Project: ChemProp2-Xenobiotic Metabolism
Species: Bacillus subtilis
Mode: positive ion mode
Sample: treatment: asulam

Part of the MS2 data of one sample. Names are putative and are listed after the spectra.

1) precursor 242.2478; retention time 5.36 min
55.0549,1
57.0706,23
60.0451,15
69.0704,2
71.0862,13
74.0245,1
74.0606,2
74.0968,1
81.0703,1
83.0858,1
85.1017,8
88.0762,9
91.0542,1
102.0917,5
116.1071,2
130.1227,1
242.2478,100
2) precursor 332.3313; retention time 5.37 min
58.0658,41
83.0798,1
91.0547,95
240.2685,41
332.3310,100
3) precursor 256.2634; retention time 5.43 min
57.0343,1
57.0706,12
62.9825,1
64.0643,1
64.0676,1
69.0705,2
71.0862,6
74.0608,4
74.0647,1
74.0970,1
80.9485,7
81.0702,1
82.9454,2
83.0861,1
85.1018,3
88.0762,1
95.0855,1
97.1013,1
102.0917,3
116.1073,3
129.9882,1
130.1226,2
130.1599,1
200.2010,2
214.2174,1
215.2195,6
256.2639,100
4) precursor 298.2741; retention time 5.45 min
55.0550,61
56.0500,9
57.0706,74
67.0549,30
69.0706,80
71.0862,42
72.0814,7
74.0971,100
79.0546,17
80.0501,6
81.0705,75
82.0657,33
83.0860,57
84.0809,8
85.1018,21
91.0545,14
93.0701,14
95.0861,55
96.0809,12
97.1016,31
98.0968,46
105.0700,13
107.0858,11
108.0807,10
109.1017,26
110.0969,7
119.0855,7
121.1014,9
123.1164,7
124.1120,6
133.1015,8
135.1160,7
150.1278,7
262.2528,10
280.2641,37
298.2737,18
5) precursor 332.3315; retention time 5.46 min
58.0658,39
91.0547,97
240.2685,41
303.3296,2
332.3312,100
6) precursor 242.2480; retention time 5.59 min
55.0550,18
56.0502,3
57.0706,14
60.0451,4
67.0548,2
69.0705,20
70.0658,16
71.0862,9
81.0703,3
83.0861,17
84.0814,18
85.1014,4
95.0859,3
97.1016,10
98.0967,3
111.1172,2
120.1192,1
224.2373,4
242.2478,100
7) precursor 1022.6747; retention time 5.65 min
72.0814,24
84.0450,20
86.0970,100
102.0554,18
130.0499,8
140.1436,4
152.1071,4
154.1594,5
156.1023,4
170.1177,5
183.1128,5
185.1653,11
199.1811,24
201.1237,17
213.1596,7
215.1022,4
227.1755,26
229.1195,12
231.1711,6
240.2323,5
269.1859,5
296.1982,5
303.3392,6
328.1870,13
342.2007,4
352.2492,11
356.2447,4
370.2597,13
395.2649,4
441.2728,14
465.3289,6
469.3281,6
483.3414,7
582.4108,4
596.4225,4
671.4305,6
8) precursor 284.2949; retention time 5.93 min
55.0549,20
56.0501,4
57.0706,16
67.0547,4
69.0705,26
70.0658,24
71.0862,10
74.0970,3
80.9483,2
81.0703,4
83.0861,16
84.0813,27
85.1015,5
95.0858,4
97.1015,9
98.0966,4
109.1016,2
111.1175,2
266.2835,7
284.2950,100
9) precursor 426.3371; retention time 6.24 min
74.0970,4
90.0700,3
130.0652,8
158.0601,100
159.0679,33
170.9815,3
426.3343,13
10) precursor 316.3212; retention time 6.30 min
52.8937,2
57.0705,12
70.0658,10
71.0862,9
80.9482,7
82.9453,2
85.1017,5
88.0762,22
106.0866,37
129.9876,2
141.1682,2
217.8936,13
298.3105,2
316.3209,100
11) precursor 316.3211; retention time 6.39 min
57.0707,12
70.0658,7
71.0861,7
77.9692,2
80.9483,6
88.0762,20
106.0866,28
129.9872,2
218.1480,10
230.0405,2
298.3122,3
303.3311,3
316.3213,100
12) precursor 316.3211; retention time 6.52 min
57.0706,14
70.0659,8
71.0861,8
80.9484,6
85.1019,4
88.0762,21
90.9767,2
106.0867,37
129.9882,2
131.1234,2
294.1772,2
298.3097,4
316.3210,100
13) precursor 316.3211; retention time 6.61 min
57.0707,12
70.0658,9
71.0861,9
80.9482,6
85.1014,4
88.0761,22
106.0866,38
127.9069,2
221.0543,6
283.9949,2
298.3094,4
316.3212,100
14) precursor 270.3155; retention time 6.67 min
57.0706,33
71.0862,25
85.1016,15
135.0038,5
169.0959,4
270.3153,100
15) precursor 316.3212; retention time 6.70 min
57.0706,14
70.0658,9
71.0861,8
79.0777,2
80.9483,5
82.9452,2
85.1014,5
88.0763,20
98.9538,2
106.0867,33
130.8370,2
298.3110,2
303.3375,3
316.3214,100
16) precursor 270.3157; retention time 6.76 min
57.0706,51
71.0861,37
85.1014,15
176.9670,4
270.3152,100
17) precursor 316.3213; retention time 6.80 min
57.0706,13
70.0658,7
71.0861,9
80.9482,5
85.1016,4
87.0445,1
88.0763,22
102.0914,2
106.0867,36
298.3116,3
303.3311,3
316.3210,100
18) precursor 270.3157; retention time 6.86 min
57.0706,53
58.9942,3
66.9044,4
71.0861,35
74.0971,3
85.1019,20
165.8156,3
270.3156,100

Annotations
1 (242.2478): C15H32NO+; most likely C15H31NO as [M+H]+. No structure assigned.
Peak formulas, by exact mass: m/z 55.0549 C4H7+ loss of C11H25NO | m/z 57.0706 C4H9+ loss of C11H23NO | m/z 60.0451 C2H6NO+ loss of C13H26 | m/z 69.0704 C5H9+ loss of C10H23NO | m/z 71.0862 C5H11+ loss of C10H21NO | m/z 74.0606 C3H8NO+ loss of C12H24 | m/z 83.0858 C6H11+ loss of C9H21NO | m/z 85.1017 C6H13+ loss of C9H19NO | m/z 88.0762 C4H10NO+ loss of C11H22 | m/z 102.0917 C5H12NO+ loss of C10H20 | m/z 116.1071 C6H14NO+ loss of C9H18 | m/z 242.2478 C15H32NO+ precursor
Structure candidates for C15H31NO [M+H]+, most likely first: Pentadecanamide, CCCCCCCCCCCCCCC(N)=O 0.21 | N-tridecylacetamide, CCCCCCCCCCCCCNC(C)=O 0.06 | something else 0.73
2 (332.3313): Benzyl-dimethyl-tetradecylammonium, CCCCCCCCCCCCCC[N+](C)(C)Cc1ccccc1 or a close isomer (C23H42N, [M]+).
Peak formulas, by exact mass: m/z 58.0658 C3H8N+ | m/z 91.0547 C7H7+ | m/z 240.2685 C16H34N+ loss of C7H8 | m/z 332.3310 C23H42N+ precursor
Structure candidates for C23H42N [M]+, most likely first: Benzyl-dimethyl-tetradecylammonium, CCCCCCCCCCCCCC[N+](C)(C)Cc1ccccc1 0.97 | something else 0.03
3 (256.2634): C16H34NO+; most likely C16H33NO as [M+H]+. No structure assigned. Confidence 0.92.
Peak formulas, by exact mass: m/z 57.0343 C3H5O+ loss of C13H29N | m/z 57.0706 C4H9+ loss of C12H25NO | m/z 69.0705 C5H9+ loss of C11H25NO | m/z 71.0862 C5H11+ loss of C11H23NO | m/z 74.0608 C3H8NO+ loss of C13H26 | m/z 74.0970 C4H12N+ loss of C12H22O | m/z 81.0702 C6H9+ loss of C10H25NO | m/z 83.0861 C6H11+ loss of C10H23NO | m/z 85.1018 C6H13+ loss of C10H21NO | m/z 88.0762 C4H10NO+ loss of C12H24 | m/z 95.0855 C7H11+ loss of C9H23NO | m/z 97.1013 C7H13+ loss of C9H21NO | m/z 102.0917 C5H12NO+ loss of C11H22 | m/z 116.1073 C6H14NO+ loss of C10H20 | m/z 130.1226 C7H16NO+ loss of C9H18 | m/z 130.1599 C8H20N+ loss of C8H14O | m/z 200.2010 C12H26NO+ loss of C4H8 | m/z 214.2174 C13H28NO+ loss of C3H6 | m/z 256.2639 C16H34NO+ precursor
4 (298.2741): Ion formula C18H36NO2+; adduct and structure open.
Peak formulas, by exact mass: m/z 55.0550 C4H7+ | m/z 57.0706 C4H9+ | m/z 67.0549 C5H7+ | m/z 69.0706 C5H9+ | m/z 71.0862 C5H11+ | m/z 79.0546 C6H7+ | m/z 81.0705 C6H9+ | m/z 83.0860 C6H11+ | m/z 85.1018 C6H13+ | m/z 91.0545 C7H7+ | m/z 93.0701 C7H9+ | m/z 95.0861 C7H11+ | m/z 97.1016 C7H13+ | m/z 105.0700 C8H9+ loss of C10H27NO2 | m/z 107.0858 C8H11+ loss of C10H25NO2 | m/z 109.1017 C8H13+ loss of C10H23NO2 | m/z 119.0855 C9H11+ loss of C9H25NO2 | m/z 121.1014 C9H13+ loss of C9H23NO2 | m/z 123.1164 C9H15+ loss of C9H21NO2 | m/z 133.1015 C10H13+ loss of C8H23NO2 | m/z 150.1278 C10H16N+ loss of C8H20O2 | m/z 262.2528 C18H32N+ loss of 2 H2O | m/z 280.2641 C18H34NO+ loss of H2O | m/z 298.2737 C18H36NO2+ precursor
5 (332.3315): Benzyl-dimethyl-tetradecylammonium, CCCCCCCCCCCCCC[N+](C)(C)Cc1ccccc1 or a close isomer (C23H42N, [M]+). Likely class: Benzene and substituted derivatives. Confidence 0.97.
Peak formulas, by exact mass: m/z 58.0658 C3H8N+ | m/z 91.0547 C7H7+ | m/z 240.2685 C16H34N+ loss of C7H8 | m/z 332.3312 C23H42N+ precursor
Structure candidates for C23H42N [M]+, most likely first: Benzyl-dimethyl-tetradecylammonium, CCCCCCCCCCCCCC[N+](C)(C)Cc1ccccc1 0.97 | something else 0.03
6 (242.2480): C15H32NO+; most likely C15H31NO as [M+H]+. No structure assigned. Confidence 0.93.
Peak formulas, by exact mass: m/z 55.0550 C4H7+ loss of C11H25NO | m/z 56.0502 C3H6N+ loss of C12H26O | m/z 57.0706 C4H9+ loss of C11H23NO | m/z 60.0451 C2H6NO+ loss of C13H26 | m/z 67.0548 C5H7+ loss of C10H25NO | m/z 69.0705 C5H9+ loss of C10H23NO | m/z 70.0658 C4H8N+ loss of C11H24O | m/z 71.0862 C5H11+ loss of C10H21NO | m/z 81.0703 C6H9+ loss of C9H23NO | m/z 83.0861 C6H11+ loss of C9H21NO | m/z 84.0814 C5H10N+ loss of C10H22O | m/z 85.1014 C6H13+ loss of C9H19NO | m/z 95.0859 C7H11+ loss of C8H21NO | m/z 97.1016 C7H13+ loss of C8H19NO | m/z 98.0967 C6H12N+ loss of C9H20O | m/z 111.1172 C8H15+ loss of C7H17NO | m/z 224.2373 C15H30N+ loss of H2O | m/z 242.2478 C15H32NO+ precursor
7 (1022.6747): C52H92N7O13+; most likely C52H91N7O13 as [M+H]+. No structure assigned. Likely class: Peptidomimetics.
Peak formulas, by exact mass: m/z 72.0814 C4H10N+ | m/z 84.0450 C4H6NO+ | m/z 86.0970 C5H12N+ | m/z 102.0554 C4H8NO2+ | m/z 130.0499 C5H8NO3+ | m/z 154.1594 C10H20N+ | m/z 156.1023 C8H14NO2+ | m/z 170.1177 C9H16NO2+ | m/z 183.1128 C9H15N2O2+ | m/z 185.1653 C10H21N2O+ | m/z 199.1811 C11H23N2O+ | m/z 201.1237 C9H17N2O3+ | m/z 213.1596 C11H21N2O2+ | m/z 215.1022 C9H15N2O4+ | m/z 227.1755 C12H23N2O2+ | m/z 231.1711 C11H23N2O3+ | m/z 240.2323 C15H30NO+ | m/z 269.1859 C14H25N2O3+ | m/z 296.1982 C15H26N3O3+ | m/z 328.1870 C15H26N3O5+ | m/z 352.2492 C20H34NO4+ | m/z 370.2597 C20H36NO5+ | m/z 395.2649 C19H39O8+ | m/z 465.3289 C21H45N4O7+ | m/z 469.3281 C25H45N2O6+ | m/z 596.4225 C27H58N5O9+
Structure candidates for C52H91N7O13 [M+H]+, most likely first: CC(C)CCCCCCCCCC1CC(=O)NC(CCC(=O)O)C(=O)NC(CC(C)C)C(=O)NC(CC(C)C)C(=O)NC(C(C)C)C(=O)NC(CC(=O)O)C(=O)NC(CC(C)C)C(=O)NC(C(C)C)C(=O)O1 0.44 | CCC(C)CCCCCCCCC1CC(=O)NC(CCC(=O)O)C(=O)NC(CC(C)C)C(=O)NC(CC(C)C)C(=O)NC(C(C)C)C(=O)NC(CC(=O)O)C(=O)NC(CC(C)C)C(=O)NC(C(C)C)C(=O)O1 0.12 | CCCCCCCCCCCCCC1OC(=O)C(CC(C)C)NC(=O)C(CC(C)C)NC(=O)C(CC(=O)O)NC(=O)C(C(C)C)NC(=O)C(CC(C)C)NC(=O)C(C(C)C)NC(=O)C(CCC(=O)O)NC1=O 0.04 | something else 0.40
8 (284.2949): C18H38NO+; most likely C18H37NO as [M+H]+. No structure assigned.
Peak formulas, by exact mass: m/z 55.0549 C4H7+ | m/z 56.0501 C3H6N+ | m/z 57.0706 C4H9+ | m/z 67.0547 C5H7+ | m/z 69.0705 C5H9+ | m/z 70.0658 C4H8N+ | m/z 71.0862 C5H11+ | m/z 74.0970 C4H12N+ | m/z 81.0703 C6H9+ | m/z 83.0861 C6H11+ | m/z 84.0813 C5H10N+ | m/z 85.1015 C6H13+ loss of C12H25NO | m/z 95.0858 C7H11+ loss of C11H27NO | m/z 97.1015 C7H13+ loss of C11H25NO | m/z 98.0966 C6H12N+ loss of C12H26O | m/z 109.1016 C8H13+ loss of C10H25NO | m/z 111.1175 C8H15+ loss of C10H23NO | m/z 284.2950 C18H38NO+ precursor
Structure candidates for C18H37NO [M+H]+, most likely first: N-octadecylidenehydroxylamine, CCCCCCCCCCCCCCCCCC=NO 0.18 | something else 0.82
9 (426.3371): Ion formula C28H44NO2+; adduct and structure open. Confidence 0.98.
Peak formulas, by exact mass: m/z 130.0652 C9H8N+ | m/z 158.0601 C10H8NO+ | m/z 159.0679 C10H9NO+• | m/z 426.3343 C28H44NO2+ precursor
10 (316.3212): Ion formula C19H42NO2+; adduct and structure open. Confidence 1.00.
Peak formulas, by exact mass: m/z 57.0705 C4H9+ | m/z 71.0862 C5H11+ | m/z 85.1017 C6H13+ | m/z 298.3105 C19H40NO+ loss of H2O | m/z 316.3209 C19H42NO2+ precursor
11 (316.3211): Ion formula C19H42NO2+; adduct and structure open. Confidence 1.00.
Peak formulas, by exact mass: m/z 57.0707 C4H9+ | m/z 71.0861 C5H11+ | m/z 316.3213 C19H42NO2+ precursor
12 (316.3211): Ion formula C19H42NO2+; adduct and structure open. Confidence 1.00.
Peak formulas, by exact mass: m/z 57.0706 C4H9+ | m/z 71.0861 C5H11+ | m/z 85.1019 C6H13+ | m/z 316.3210 C19H42NO2+ precursor
13 (316.3211): Ion formula C19H42NO2+; adduct and structure open. Confidence 1.00.
Peak formulas, by exact mass: m/z 57.0707 C4H9+ | m/z 71.0861 C5H11+ | m/z 85.1014 C6H13+ | m/z 316.3212 C19H42NO2+ precursor
14 (270.3155): Ion formula C18H40N+; adduct and structure open. Confidence 1.00.
Peak formulas, by exact mass: m/z 57.0706 C4H9+ | m/z 71.0862 C5H11+ loss of C13H29N | m/z 85.1016 C6H13+ loss of C12H27N | m/z 270.3153 C18H40N+ precursor
15 (316.3212): Ion formula C19H42NO2+; adduct and structure open.
Peak formulas, by exact mass: m/z 57.0706 C4H9+ | m/z 71.0861 C5H11+ | m/z 85.1014 C6H13+ | m/z 298.3110 C19H40NO+ loss of H2O | m/z 316.3214 C19H42NO2+ precursor
16 (270.3157): Ion formula C18H40N+; adduct and structure open. Likely class: Organonitrogen compounds. Confidence 1.00.
Peak formulas, by exact mass: m/z 57.0706 C4H9+ | m/z 71.0861 C5H11+ loss of C13H29N | m/z 85.1014 C6H13+ loss of C12H27N | m/z 270.3152 C18H40N+ precursor
17 (316.3213): Ion formula C19H42NO2+; adduct and structure open.
Peak formulas, by exact mass: m/z 57.0706 C4H9+ | m/z 71.0861 C5H11+ | m/z 85.1016 C6H13+ | m/z 298.3116 C19H40NO+ loss of H2O | m/z 316.3210 C19H42NO2+ precursor
18 (270.3157): Ion formula C18H40N+; adduct and structure open. Likely class: Organonitrogen compounds.
Peak formulas, by exact mass: m/z 57.0706 C4H9+ | m/z 71.0861 C5H11+ loss of C13H29N | m/z 74.0971 C4H12N+ loss of C14H28 | m/z 85.1019 C6H13+ loss of C12H27N | m/z 270.3156 C18H40N+ precursor
